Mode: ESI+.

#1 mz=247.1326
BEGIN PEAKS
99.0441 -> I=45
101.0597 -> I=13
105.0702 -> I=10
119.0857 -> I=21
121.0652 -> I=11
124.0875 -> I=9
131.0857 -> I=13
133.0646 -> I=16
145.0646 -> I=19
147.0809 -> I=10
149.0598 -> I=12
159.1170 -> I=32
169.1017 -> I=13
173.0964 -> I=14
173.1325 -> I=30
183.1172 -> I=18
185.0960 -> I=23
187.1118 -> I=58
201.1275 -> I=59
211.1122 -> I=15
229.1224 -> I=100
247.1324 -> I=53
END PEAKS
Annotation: The ion is C15H19O3+. tR 241 s.
Annotated peaks: 99.0441 C5H7O2+ loss of C10H12O; 101.0597 C5H9O2+ loss of C10H10O; 105.0702 C8H9+ loss of C7H10O3; 119.0857 C9H11+ loss of C6H8O3; 121.0652 C8H9O+ loss of C7H10O2; 131.0857 C10H11+ loss of C5H8O3; 133.0646 C9H9O+ loss of C6H10O2; 145.0646 C10H9O+ loss of C5H10O2; 147.0809 C10H11O+ loss of C5H8O2; 149.0598 C9H9O2+ loss of C6H10O; 159.1170 C12H15+ loss of C3H4O3; 169.1017 C13H13+ loss of C2H6O3; 173.0964 C12H13O+ loss of C3H6O2; 173.1325 C13H17+ loss of C2H2O3; 183.1172 C14H15+ loss of CH2O2 + H2O; 185.0960 C13H13O+ loss of C2H6O2; 187.1118 C13H15O+ loss of C2H4O2; 201.1275 C14H17O+ loss of CH2O2; 211.1122 C15H15O+ loss of 2 H2O; 229.1224 C15H17O2+ loss of H2O; 247.1324 precursor

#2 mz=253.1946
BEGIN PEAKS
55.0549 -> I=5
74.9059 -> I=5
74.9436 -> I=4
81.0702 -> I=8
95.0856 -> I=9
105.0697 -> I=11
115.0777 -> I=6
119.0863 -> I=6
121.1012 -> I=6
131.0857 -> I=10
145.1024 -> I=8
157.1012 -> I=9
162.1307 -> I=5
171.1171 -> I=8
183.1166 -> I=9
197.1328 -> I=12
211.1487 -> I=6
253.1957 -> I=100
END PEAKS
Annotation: The ion is C19H25+. tR 238 s.
Annotated peaks: 55.0549 C4H7+ loss of C15H18; 81.0702 C6H9+ loss of C13H16; 95.0856 C7H11+ loss of C12H14; 105.0697 C8H9+ loss of C11H16; 119.0863 C9H11+ loss of C10H14; 121.1012 C9H13+ loss of C10H12; 131.0857 C10H11+ loss of C9H14; 157.1012 C12H13+ loss of C7H12; 171.1171 C13H15+ loss of C6H10; 183.1166 C14H15+ loss of C5H10; 197.1328 C15H17+ loss of C4H8; 211.1487 C16H19+ loss of C3H6; 253.1957 precursor
Ranked candidates: Dehydroepiandrosterone, CC12CCC3C(CC=C4CC(O)CCC43C)C1CCC2=O as [M+H-2H2O]+ (0.44); C=CC1(C)C=C2CCC3C(=C)C(O)CCC3(C)C2CC1O as [M+H-2H2O]+ (0.04); C=CC1(C)CCC2C(=CCC3C(=C)C(=O)CCC32C)C1 as [M+H-H2O]+ (0.04); C=C1CCCC(C)=C1C=CC(C)=CC=CC(C)=CCO as [M+H-H2O]+ (0.03); something else (0.45)

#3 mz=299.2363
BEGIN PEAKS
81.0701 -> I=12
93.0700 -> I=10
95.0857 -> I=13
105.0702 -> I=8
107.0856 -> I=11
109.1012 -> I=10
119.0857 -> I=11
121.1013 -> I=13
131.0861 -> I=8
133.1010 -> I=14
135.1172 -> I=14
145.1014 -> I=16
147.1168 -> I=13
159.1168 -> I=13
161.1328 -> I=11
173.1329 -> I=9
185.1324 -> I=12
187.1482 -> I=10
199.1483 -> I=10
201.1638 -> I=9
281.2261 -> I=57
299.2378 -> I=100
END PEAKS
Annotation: The ion is C21H31O+. tR 242 s.
Annotated peaks: 81.0701 C6H9+; 93.0700 C7H9+; 95.0857 C7H11+; 105.0702 C8H9+ loss of C13H22O; 107.0856 C8H11+ loss of C13H20O; 109.1012 C8H13+ loss of C13H18O; 119.0857 C9H11+ loss of C12H20O; 121.1013 C9H13+ loss of C12H18O; 131.0861 C10H11+ loss of C11H20O; 133.1010 C10H13+ loss of C11H18O; 135.1172 C10H15+ loss of C11H16O; 145.1014 C11H13+ loss of C10H18O; 147.1168 C11H15+ loss of C10H16O; 159.1168 C12H15+ loss of C9H16O; 161.1328 C12H17+ loss of C9H14O; 173.1329 C13H17+ loss of C8H14O; 185.1324 C14H17+ loss of C7H14O; 187.1482 C14H19+ loss of C7H12O; 199.1483 C15H19+ loss of C6H12O; 201.1638 C15H21+ loss of C6H10O; 281.2261 C21H29+ loss of H2O; 299.2378 precursor

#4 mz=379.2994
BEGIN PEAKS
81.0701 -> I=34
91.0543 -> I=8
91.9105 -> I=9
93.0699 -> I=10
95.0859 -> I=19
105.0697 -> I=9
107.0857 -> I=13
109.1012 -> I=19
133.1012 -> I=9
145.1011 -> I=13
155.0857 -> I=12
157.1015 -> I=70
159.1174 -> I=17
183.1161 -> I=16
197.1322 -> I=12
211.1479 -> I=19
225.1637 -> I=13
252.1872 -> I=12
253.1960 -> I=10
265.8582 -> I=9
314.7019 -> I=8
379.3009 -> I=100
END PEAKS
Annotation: The ion is C27H39O+. tR 237 s.
Annotated peaks: 81.0701 C6H9+; 91.0543 C7H7+; 93.0699 C7H9+; 95.0859 C7H11+; 105.0697 C8H9+; 107.0857 C8H11+; 109.1012 C8H13+; 133.1012 C10H13+; 145.1011 C11H13+; 155.0857 C12H11+; 157.1015 C12H13+; 159.1174 C12H15+; 183.1161 C14H15+ loss of C13H24O; 197.1322 C15H17+ loss of C12H22O; 211.1479 C16H19+ loss of C11H20O; 225.1637 C17H21+ loss of C10H18O; 252.1872 C19H24+•; 253.1960 C19H25+ loss of C8H14O; 379.3009 precursor

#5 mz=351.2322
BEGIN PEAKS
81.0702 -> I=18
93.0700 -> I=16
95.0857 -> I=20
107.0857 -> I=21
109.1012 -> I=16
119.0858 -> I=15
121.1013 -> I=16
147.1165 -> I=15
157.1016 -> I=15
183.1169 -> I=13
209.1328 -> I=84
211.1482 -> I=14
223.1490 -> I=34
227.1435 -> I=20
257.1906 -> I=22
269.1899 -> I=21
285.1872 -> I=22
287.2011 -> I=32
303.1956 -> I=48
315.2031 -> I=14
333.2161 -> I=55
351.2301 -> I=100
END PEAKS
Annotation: The ion is C24H31O2+. Possibly formed in the source. tR 243 s.
Annotated peaks: 81.0702 C6H9+; 93.0700 C7H9+; 95.0857 C7H11+; 107.0857 C8H11+; 109.1012 C8H13+; 119.0858 C9H11+; 121.1013 C9H13+; 147.1165 C11H15+; 157.1016 C12H13+ loss of C12H18O2; 183.1169 C14H15+ loss of C10H16O2; 209.1328 C16H17+ loss of C8H14O2; 211.1482 C16H19+ loss of C8H12O2; 223.1490 C17H19+ loss of C7H12O2; 227.1435 C16H19O+ loss of C8H12O; 257.1906 C18H25O+ loss of C6H6O; 269.1899 C19H25O+ loss of C5H6O; 287.2011 C19H27O2+ loss of C5H4; 351.2301 precursor

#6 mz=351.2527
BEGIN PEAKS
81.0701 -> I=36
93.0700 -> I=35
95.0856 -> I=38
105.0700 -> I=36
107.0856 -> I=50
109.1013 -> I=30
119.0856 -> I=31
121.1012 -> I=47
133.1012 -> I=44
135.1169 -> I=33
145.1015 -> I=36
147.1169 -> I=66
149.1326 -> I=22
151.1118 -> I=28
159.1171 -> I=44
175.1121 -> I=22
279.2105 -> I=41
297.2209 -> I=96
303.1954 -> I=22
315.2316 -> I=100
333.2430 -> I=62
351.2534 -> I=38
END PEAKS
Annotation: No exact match. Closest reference: aphidicolin, CC1(CO)C(O)CCC2(C)C1CCC1CC3CC12CCC3(O)CO ([M+H-H2O]+ 321.2424), shifted by +30.0106 (+CH2O). Ion formula C21H35O4+. The link is tentative. tR 239 s.
Annotated peaks: 81.0701 C6H9+; 93.0700 C7H9+; 95.0856 C7H11+; 105.0700 C8H9+; 107.0856 C8H11+; 109.1013 C8H13+; 119.0856 C9H11+; 121.1012 C9H13+; 133.1012 C10H13+; 135.1169 C10H15+; 145.1015 C11H13+; 147.1169 C11H15+; 149.1326 C11H17+; 151.1118 C10H15O+; 159.1171 C12H15+ loss of C9H20O4; 175.1121 C12H15O+ loss of C9H20O3; 297.2209 C21H29O+ loss of 3 H2O; 315.2316 C21H31O2+ loss of 2 H2O; 333.2430 C21H33O3+ loss of H2O; 351.2534 precursor

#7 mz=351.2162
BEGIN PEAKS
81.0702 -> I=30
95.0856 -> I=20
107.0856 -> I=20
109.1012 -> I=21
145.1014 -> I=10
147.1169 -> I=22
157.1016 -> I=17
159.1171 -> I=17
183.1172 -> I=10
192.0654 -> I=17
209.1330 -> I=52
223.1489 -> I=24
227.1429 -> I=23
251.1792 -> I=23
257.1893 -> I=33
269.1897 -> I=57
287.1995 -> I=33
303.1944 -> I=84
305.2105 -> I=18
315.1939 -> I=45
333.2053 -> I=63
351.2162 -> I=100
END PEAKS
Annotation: The ion is C20H31O5+. tR 243 s.
Annotated peaks: 81.0702 C6H9+; 95.0856 C7H11+; 107.0856 C8H11+; 109.1012 C8H13+; 145.1014 C11H13+; 147.1169 C11H15+; 157.1016 C12H13+ loss of C8H18O5; 159.1171 C12H15+ loss of C8H16O5; 183.1172 C14H15+ loss of C6H16O5; 223.1489 C17H19+ loss of C3H12O5; 251.1792 C19H23+ loss of CH8O5; 257.1893 C18H25O+ loss of C2H6O4; 269.1897 C19H25O+ loss of CH6O4; 303.1944 C19H27O3+ loss of CH4O2; 305.2105 C19H29O3+ loss of CH2O2; 333.2053 C20H29O4+ loss of H2O; 351.2162 precursor

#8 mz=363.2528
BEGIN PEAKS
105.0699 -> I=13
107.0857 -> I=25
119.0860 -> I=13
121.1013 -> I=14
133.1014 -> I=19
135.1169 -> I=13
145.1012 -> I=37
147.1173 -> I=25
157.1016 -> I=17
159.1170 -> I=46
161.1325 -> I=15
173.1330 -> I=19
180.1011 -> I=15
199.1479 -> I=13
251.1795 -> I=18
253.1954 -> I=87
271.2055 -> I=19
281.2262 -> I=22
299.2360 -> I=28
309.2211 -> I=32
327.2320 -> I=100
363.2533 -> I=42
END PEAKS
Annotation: C22H35O4+; most likely C22H34O4 as [M+H]+. No structure assigned. Likely class: Steroids and steroid derivatives. tR 245 s.
Annotated peaks: 105.0699 C8H9+; 107.0857 C8H11+; 119.0860 C9H11+; 121.1013 C9H13+; 133.1014 C10H13+; 135.1169 C10H15+; 145.1012 C11H13+; 147.1173 C11H15+; 157.1016 C12H13+; 159.1170 C12H15+; 161.1325 C12H17+; 173.1330 C13H17+ loss of C9H18O4; 199.1479 C15H19+ loss of C7H16O4; 251.1795 C19H23+ loss of C3H12O4; 253.1954 C19H25+ loss of C3H10O4; 271.2055 C19H27O+ loss of C3H8O3; 281.2262 C21H29+ loss of CH6O4; 299.2360 C21H31O+ loss of CH2O2 + H2O; 309.2211 C22H29O+ loss of 3 H2O; 327.2320 C22H31O2+ loss of 2 H2O; 363.2533 precursor
Ranked candidates: Dinorhyocholic acid, CC(C(=O)O)C1CCC2C3C(O)C(O)C4CC(O)CCC4(C)C3CCC12C as [M+H-H2O]+ (0.12); CC1C(=O)OC2CC3C4CCC5CC(O)C(O)CC5(C)C4CCC3(C)C21 as [M+H]+ (0.09); CC(C(=O)O)C1CCC2C3CCC4CC(O)CCC4(C)C3C(=O)CC12C as [M+H]+ (0.08); Dinoravicholic acid, CC(C(=O)O)C1C(O)CC2C3C(O)CC4CC(O)CCC4(C)C3CCC21C as [M+H-H2O]+ (0.07); something else (0.64)

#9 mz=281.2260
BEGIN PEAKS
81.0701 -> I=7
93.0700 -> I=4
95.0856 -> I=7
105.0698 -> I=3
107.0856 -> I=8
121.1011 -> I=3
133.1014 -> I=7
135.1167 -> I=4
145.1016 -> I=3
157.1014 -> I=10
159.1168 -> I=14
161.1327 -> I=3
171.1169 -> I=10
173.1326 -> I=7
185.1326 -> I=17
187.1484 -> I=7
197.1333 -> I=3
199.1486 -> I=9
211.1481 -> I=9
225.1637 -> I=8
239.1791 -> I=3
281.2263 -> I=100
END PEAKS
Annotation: The ion is C21H29+. tR 242 s.
Annotated peaks: 81.0701 C6H9+; 93.0700 C7H9+ loss of C14H20; 95.0856 C7H11+ loss of C14H18; 105.0698 C8H9+ loss of C13H20; 107.0856 C8H11+ loss of C13H18; 121.1011 C9H13+ loss of C12H16; 133.1014 C10H13+ loss of C11H16; 135.1167 C10H15+ loss of C11H14; 145.1016 C11H13+ loss of C10H16; 157.1014 C12H13+ loss of C9H16; 159.1168 C12H15+ loss of C9H14; 161.1327 C12H17+ loss of C9H12; 171.1169 C13H15+ loss of C8H14; 173.1326 C13H17+ loss of C8H12; 185.1326 C14H17+ loss of C7H12; 187.1484 C14H19+ loss of C7H10; 197.1333 C15H17+ loss of C6H12; 199.1486 C15H19+ loss of C6H10; 211.1481 C16H19+ loss of C5H10; 225.1637 C17H21+ loss of C4H8; 239.1791 C18H23+ loss of C3H6; 281.2263 precursor

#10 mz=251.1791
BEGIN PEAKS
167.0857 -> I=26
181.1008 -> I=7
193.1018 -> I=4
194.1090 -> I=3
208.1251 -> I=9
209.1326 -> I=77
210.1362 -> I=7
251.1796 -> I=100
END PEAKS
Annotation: The ion is C19H23+. tR 246 s.
Annotated peaks: 167.0857 C13H11+ loss of C6H12; 181.1008 C14H13+ loss of C5H10; 193.1018 C15H13+ loss of C4H10; 208.1251 C16H16+•; 209.1326 C16H17+ loss of C3H6; 251.1796 precursor

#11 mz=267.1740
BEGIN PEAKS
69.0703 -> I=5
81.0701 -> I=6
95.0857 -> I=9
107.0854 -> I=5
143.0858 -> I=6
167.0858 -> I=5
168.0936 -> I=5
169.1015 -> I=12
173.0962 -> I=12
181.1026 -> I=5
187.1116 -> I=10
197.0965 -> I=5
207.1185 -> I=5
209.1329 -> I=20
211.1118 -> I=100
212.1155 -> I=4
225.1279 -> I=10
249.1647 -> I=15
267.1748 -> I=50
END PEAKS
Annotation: The ion is C19H23O+. tR 230 s.
Annotated peaks: 69.0703 C5H9+ loss of C14H14O; 81.0701 C6H9+ loss of C13H14O; 95.0857 C7H11+ loss of C12H12O; 107.0854 C8H11+ loss of C11H12O; 143.0858 C11H11+ loss of C8H12O; 167.0858 C13H11+ loss of C6H12O; 169.1015 C13H13+ loss of C6H10O; 173.0962 C12H13O+ loss of C7H10; 187.1116 C13H15O+ loss of C6H8; 197.0965 C14H13O+ loss of C5H10; 209.1329 C16H17+ loss of C3H6O; 211.1118 C15H15O+ loss of C4H8; 225.1279 C16H17O+ loss of C3H6; 249.1647 C19H21+ loss of H2O; 267.1748 precursor

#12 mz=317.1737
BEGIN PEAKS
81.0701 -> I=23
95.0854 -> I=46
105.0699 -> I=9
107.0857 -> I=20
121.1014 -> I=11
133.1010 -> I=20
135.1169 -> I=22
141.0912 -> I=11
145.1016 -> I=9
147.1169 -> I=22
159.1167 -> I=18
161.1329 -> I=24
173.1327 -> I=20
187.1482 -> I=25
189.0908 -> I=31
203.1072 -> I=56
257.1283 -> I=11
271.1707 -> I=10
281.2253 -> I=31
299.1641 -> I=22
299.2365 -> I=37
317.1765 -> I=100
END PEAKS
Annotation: The ion is C19H25O4+. tR 246 s.
Annotated peaks: 81.0701 C6H9+; 95.0854 C7H11+; 105.0699 C8H9+; 107.0857 C8H11+; 121.1014 C9H13+ loss of C10H12O4; 133.1010 C10H13+ loss of C9H12O4; 135.1169 C10H15+ loss of C9H10O4; 141.0912 C8H13O2+ loss of C11H12O2; 145.1016 C11H13+ loss of C8H12O4; 147.1169 C11H15+ loss of C8H10O4; 159.1167 C12H15+ loss of C7H10O4; 161.1329 C12H17+ loss of C7H8O4; 173.1327 C13H17+ loss of C6H8O4; 187.1482 C14H19+ loss of C5H6O4; 189.0908 C12H13O2+ loss of C7H12O2; 203.1072 C13H15O2+ loss of C6H10O2; 299.1641 C19H23O3+ loss of H2O; 317.1765 precursor

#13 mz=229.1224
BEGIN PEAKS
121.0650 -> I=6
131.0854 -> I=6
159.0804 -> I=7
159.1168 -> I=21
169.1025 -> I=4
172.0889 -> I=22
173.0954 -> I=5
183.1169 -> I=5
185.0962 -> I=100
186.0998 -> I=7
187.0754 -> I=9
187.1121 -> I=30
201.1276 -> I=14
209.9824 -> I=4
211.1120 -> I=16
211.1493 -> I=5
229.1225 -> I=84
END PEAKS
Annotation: The ion is C15H17O2+. tR 248 s.
Annotated peaks: 121.0650 C8H9O+ loss of C7H8O; 131.0854 C10H11+ loss of C5H6O2; 159.0804 C11H11O+ loss of C4H6O; 159.1168 C12H15+ loss of C3H2O2; 172.0889 C12H12O+•; 173.0954 C12H13O+ loss of C3H4O; 183.1169 C14H15+ loss of CH2O2; 185.0962 C13H13O+ loss of C2H4O; 187.0754 C12H11O2+ loss of C3H6; 187.1121 C13H15O+ loss of C2H2O; 201.1276 C14H17O+ loss of CO; 211.1120 C15H15O+ loss of H2O; 229.1225 precursor

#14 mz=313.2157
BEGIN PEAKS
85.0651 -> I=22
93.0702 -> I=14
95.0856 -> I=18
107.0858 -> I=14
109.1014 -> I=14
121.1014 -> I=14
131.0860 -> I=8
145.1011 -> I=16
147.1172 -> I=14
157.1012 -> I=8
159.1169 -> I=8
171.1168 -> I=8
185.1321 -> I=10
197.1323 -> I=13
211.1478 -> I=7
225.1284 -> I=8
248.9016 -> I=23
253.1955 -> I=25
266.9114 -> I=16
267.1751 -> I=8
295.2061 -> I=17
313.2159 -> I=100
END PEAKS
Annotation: The ion is C21H29O2+. tR 244 s.
Annotated peaks: 85.0651 C5H9O+; 93.0702 C7H9+; 95.0856 C7H11+; 107.0858 C8H11+; 109.1014 C8H13+; 121.1014 C9H13+ loss of C12H16O2; 131.0860 C10H11+ loss of C11H18O2; 145.1011 C11H13+ loss of C10H16O2; 147.1172 C11H15+ loss of C10H14O2; 157.1012 C12H13+ loss of C9H16O2; 159.1169 C12H15+ loss of C9H14O2; 171.1168 C13H15+ loss of C8H14O2; 185.1321 C14H17+ loss of C7H12O2; 197.1323 C15H17+ loss of C6H12O2; 211.1478 C16H19+ loss of C5H10O2; 225.1284 C16H17O+ loss of C5H12O; 253.1955 C19H25+ loss of C2H4O2; 267.1751 C19H23O+ loss of C2H6O; 295.2061 C21H27O+ loss of H2O; 313.2159 precursor

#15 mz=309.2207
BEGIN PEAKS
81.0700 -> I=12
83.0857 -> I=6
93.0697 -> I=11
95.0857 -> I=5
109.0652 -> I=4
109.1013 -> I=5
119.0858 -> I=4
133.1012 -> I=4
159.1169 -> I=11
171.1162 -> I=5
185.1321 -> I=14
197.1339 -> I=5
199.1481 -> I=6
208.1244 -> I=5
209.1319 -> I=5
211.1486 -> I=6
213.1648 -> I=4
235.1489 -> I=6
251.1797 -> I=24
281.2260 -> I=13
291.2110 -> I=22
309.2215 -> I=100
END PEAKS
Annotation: The ion is C22H29O+. tR 242 s.
Annotated peaks: 81.0700 C6H9+; 83.0857 C6H11+; 93.0697 C7H9+; 95.0857 C7H11+; 109.0652 C7H9O+; 109.1013 C8H13+; 119.0858 C9H11+ loss of C13H18O; 133.1012 C10H13+ loss of C12H16O; 159.1169 C12H15+ loss of C10H14O; 171.1162 C13H15+ loss of C9H14O; 185.1321 C14H17+ loss of C8H12O; 199.1481 C15H19+ loss of C7H10O; 208.1244 C16H16+•; 209.1319 C16H17+ loss of C6H12O; 211.1486 C16H19+ loss of C6H10O; 213.1648 C16H21+ loss of C6H8O; 235.1489 C18H19+ loss of C4H10O; 251.1797 C19H23+ loss of C3H6O; 281.2260 C21H29+ loss of CO; 291.2110 C22H27+ loss of H2O; 309.2215 precursor

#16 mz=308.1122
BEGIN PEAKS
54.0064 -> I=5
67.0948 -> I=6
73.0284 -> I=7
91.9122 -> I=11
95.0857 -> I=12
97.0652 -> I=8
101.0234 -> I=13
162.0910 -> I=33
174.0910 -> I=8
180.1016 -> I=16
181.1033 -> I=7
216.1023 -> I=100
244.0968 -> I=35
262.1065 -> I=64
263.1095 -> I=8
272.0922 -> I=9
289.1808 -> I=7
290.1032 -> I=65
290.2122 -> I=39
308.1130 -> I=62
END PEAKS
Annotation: C15H18NO6+; most likely C15H17NO6 as [M+H]+. No structure assigned. tR 238 s.
Annotated peaks: 73.0284 C3H5O2+; 95.0857 C7H11+; 97.0652 C6H9O+; 101.0234 C4H5O3+; 162.0910 C10H12NO+ loss of C5H6O5; 174.0910 C11H12NO+ loss of C4H6O5; 180.1016 C10H14NO2+ loss of C5H4O4; 216.1023 C13H14NO2+ loss of C2H4O4; 244.0968 C14H14NO3+ loss of CH2O2 + H2O; 262.1065 C14H16NO4+ loss of CH2O2; 272.0922 C15H14NO4+ loss of 2 H2O; 290.1032 C15H16NO5+ loss of H2O; 308.1130 precursor

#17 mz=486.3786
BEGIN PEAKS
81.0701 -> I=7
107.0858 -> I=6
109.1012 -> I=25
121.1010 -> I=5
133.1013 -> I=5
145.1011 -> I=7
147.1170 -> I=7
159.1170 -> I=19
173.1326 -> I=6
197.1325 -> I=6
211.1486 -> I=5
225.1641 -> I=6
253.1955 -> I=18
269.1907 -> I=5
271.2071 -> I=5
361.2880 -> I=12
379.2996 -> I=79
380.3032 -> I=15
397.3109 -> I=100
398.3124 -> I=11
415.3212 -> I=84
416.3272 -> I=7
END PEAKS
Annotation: C27H52NO6+; most likely C27H48O6 as [M+NH4]+. No structure assigned. tR 241 s.
Annotated peaks: 81.0701 C6H9+; 107.0858 C8H11+; 109.1012 C8H13+; 121.1010 C9H13+; 133.1013 C10H13+; 145.1011 C11H13+; 147.1170 C11H15+; 159.1170 C12H15+; 173.1326 C13H17+; 197.1325 C15H17+; 211.1486 C16H19+; 225.1641 C17H21+; 253.1955 C19H25+; 397.3109 C27H41O2+ loss of H11NO4; 415.3212 C27H43O3+ loss of H9NO3

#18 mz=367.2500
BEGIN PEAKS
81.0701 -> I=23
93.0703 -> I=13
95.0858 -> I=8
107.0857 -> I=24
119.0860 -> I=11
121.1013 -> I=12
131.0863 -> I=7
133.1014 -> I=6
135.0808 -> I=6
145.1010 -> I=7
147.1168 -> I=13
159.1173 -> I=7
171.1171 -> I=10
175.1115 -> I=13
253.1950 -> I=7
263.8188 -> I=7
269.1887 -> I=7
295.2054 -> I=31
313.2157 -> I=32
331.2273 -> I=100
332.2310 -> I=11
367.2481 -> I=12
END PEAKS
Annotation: C21H35O5+; most likely C21H34O5 as [M+H]+. No structure assigned. tR 245 s.
Annotated peaks: 81.0701 C6H9+; 93.0703 C7H9+; 95.0858 C7H11+; 107.0857 C8H11+; 119.0860 C9H11+; 121.1013 C9H13+; 131.0863 C10H11+; 133.1014 C10H13+; 135.0808 C9H11O+; 145.1010 C11H13+; 147.1168 C11H15+; 159.1173 C12H15+; 171.1171 C13H15+ loss of C8H20O5; 175.1115 C12H15O+ loss of C9H20O4; 253.1950 C19H25+ loss of C2H10O5; 295.2054 C21H27O+ loss of H8O4; 313.2157 C21H29O2+ loss of 3 H2O; 331.2273 C21H31O3+ loss of 2 H2O; 367.2481 precursor
Ranked candidates for C21H34O5 [M+H]+: Cortolone, CC12CCC(O)CC1CCC1C2C(=O)CC2(C)C1CCC2(O)C(O)CO (0.25); CC12CC(=O)C3C(CCC4C(O)C(O)CCC43C)C1CCC2C(O)CO (in silico) (0.03); something else (0.72)

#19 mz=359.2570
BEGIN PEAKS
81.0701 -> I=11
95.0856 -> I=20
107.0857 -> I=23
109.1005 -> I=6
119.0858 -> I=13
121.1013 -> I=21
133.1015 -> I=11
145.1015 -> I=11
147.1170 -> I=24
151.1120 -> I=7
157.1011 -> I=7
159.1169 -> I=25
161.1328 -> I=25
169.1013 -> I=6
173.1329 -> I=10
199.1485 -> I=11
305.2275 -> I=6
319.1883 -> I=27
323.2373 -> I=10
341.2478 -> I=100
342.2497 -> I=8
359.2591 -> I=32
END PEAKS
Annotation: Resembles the [M+H-2H2O]+ spectrum of Muricholic acid (CC(CCC(=O)O)C1CCC2C3C(O)C(O)C4CC(O)CCC4(C)C3CCC12C, m/z 373.2737); the precursor differs by -CH2. That gives C23H35O3+. The formula is firmer than the structure. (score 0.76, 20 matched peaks). tR 246 s.
Annotated peaks: 81.0701 C6H9+; 95.0856 C7H11+; 107.0857 C8H11+; 109.1005 C8H13+; 119.0858 C9H11+; 121.1013 C9H13+; 133.1015 C10H13+; 145.1015 C11H13+; 147.1170 C11H15+; 157.1011 C12H13+; 159.1169 C12H15+; 161.1328 C12H17+ loss of C11H18O3; 173.1329 C13H17+ loss of C10H18O3; 199.1485 C15H19+ loss of C8H16O3; 305.2275 C23H29+ loss of 3 H2O; 323.2373 C23H31O+ loss of 2 H2O; 341.2478 C23H33O2+ loss of H2O; 359.2591 precursor

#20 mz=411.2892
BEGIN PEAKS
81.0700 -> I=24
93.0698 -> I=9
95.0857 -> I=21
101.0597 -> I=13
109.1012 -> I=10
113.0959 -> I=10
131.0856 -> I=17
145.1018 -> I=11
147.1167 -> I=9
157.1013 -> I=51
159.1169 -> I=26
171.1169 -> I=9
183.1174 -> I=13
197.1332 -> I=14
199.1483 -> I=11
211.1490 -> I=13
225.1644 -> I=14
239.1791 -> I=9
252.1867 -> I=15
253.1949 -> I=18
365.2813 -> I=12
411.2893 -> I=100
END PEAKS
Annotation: C27H39O3+; most likely C27H42O5 as [M+H-2H2O]+. No structure assigned. tR 240 s.
Annotated peaks: 81.0700 C6H9+; 93.0698 C7H9+; 95.0857 C7H11+; 101.0597 C5H9O2+; 109.1012 C8H13+; 113.0959 C7H13O+; 131.0856 C10H11+; 145.1018 C11H13+; 147.1167 C11H15+; 157.1013 C12H13+; 159.1169 C12H15+; 171.1169 C13H15+; 183.1174 C14H15+; 197.1332 C15H17+; 199.1483 C15H19+; 211.1490 C16H19+; 225.1644 C17H21+ loss of C10H18O3; 239.1791 C18H23+ loss of C9H16O3; 252.1867 C19H24+•; 253.1949 C19H25+ loss of C8H14O3; 411.2893 precursor

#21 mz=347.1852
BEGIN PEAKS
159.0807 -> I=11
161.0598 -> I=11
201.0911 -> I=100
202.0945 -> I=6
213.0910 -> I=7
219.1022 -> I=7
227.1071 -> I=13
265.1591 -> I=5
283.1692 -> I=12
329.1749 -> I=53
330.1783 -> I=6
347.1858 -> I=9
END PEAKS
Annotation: The ion is C20H27O5+. tR 239 s.
Annotated peaks: 159.0807 C11H11O+ loss of C9H16O4; 161.0598 C10H9O2+ loss of C10H18O3; 201.0911 C13H13O2+ loss of C7H14O3; 213.0910 C14H13O2+ loss of C6H14O3; 219.1022 C13H15O3+ loss of C7H12O2; 227.1071 C15H15O2+ loss of C5H12O3; 265.1591 C19H21O+ loss of CH6O4; 283.1692 C19H23O2+ loss of CH2O2 + H2O; 329.1749 C20H25O4+ loss of H2O; 347.1858 precursor

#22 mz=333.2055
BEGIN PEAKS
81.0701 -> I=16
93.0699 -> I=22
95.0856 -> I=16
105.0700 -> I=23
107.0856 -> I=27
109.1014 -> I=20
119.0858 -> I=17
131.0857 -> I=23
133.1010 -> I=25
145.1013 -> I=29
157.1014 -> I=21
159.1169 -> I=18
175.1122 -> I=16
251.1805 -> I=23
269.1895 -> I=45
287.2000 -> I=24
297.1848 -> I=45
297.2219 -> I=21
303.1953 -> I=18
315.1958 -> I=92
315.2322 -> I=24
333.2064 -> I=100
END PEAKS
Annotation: C20H29O4+; most likely C20H28O4 as [M+H]+. No structure assigned. tR 237 s.
Annotated peaks: 81.0701 C6H9+; 93.0699 C7H9+; 95.0856 C7H11+; 105.0700 C8H9+; 107.0856 C8H11+; 109.1014 C8H13+; 119.0858 C9H11+; 131.0857 C10H11+; 133.1010 C10H13+; 145.1013 C11H13+ loss of C9H16O4; 157.1014 C12H13+ loss of C8H16O4; 159.1169 C12H15+ loss of C8H14O4; 175.1122 C12H15O+ loss of C8H14O3; 251.1805 C19H23+ loss of CH6O4; 269.1895 C19H25O+ loss of CH2O2 + H2O; 287.2000 C19H27O2+ loss of CH2O2; 297.1848 C20H25O2+ loss of 2 H2O; 303.1953 C19H27O3+ loss of CH2O; 315.1958 C20H27O3+ loss of H2O; 333.2064 precursor

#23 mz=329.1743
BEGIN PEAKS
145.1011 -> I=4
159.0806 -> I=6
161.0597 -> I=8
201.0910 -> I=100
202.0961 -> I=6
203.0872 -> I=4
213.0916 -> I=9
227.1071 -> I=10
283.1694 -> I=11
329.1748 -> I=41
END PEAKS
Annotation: Level 3: related to the [M+H]+ ion of 1,4a-dimethyl-9-oxo-7-propan-2-yl-3,4,10,10a-tetrahydro-2H-phenanthrene-1-carboxylic acid, CC(C)c1ccc2c(c1)C(=O)CC1C(C)(C(=O)O)CCCC21C, with +O -H2 (+13.9793 Da). Formula C20H24O4, [M+H]+. Reads as CH2 oxidized to a carbonyl. The link is tentative. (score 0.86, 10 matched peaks) May be an in-source fragment of scan 21. tR 239 s.
Annotated peaks: 161.0597 C10H9O2+ loss of C10H16O2; 201.0910 C13H13O2+ loss of C7H12O2; 213.0916 C14H13O2+ loss of C6H12O2; 227.1071 C15H15O2+ loss of C5H10O2; 283.1694 C19H23O2+ loss of CH2O2; 329.1748 precursor

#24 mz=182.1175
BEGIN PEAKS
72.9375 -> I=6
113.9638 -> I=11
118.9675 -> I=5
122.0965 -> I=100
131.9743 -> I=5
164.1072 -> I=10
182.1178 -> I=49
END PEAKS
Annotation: C10H16NO2+; most likely C10H15NO2 as [M+H]+. No structure assigned. tR 247 s.
Annotated peaks: 122.0965 C8H12N+ loss of C2H4O2; 164.1072 C10H14NO+ loss of H2O; 182.1178 precursor

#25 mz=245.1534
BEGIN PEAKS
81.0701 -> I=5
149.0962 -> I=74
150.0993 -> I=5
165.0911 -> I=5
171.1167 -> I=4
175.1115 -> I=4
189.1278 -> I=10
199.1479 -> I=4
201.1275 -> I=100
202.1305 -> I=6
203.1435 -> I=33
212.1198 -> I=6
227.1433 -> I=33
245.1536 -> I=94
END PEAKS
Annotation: The ion is C16H21O2+. tR 242 s.
Annotated peaks: 81.0701 C6H9+ loss of C10H12O2; 149.0962 C10H13O+ loss of C6H8O; 165.0911 C10H13O2+ loss of C6H8; 171.1167 C13H15+ loss of C3H6O2; 175.1115 C12H15O+ loss of C4H6O; 189.1278 C13H17O+ loss of C3H4O; 199.1479 C15H19+ loss of CH2O2; 201.1275 C14H17O+ loss of C2H4O; 203.1435 C14H19O+ loss of C2H2O; 227.1433 C16H19O+ loss of H2O; 245.1536 precursor

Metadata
Source: Rattus norvegicus
MS platform: Q Exactive
Preparation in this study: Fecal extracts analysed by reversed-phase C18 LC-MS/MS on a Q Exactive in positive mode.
Treatment: control diet
Material: feces
Setting: normal light-dark cycle
Title: ONR Primary - Rat - fecal
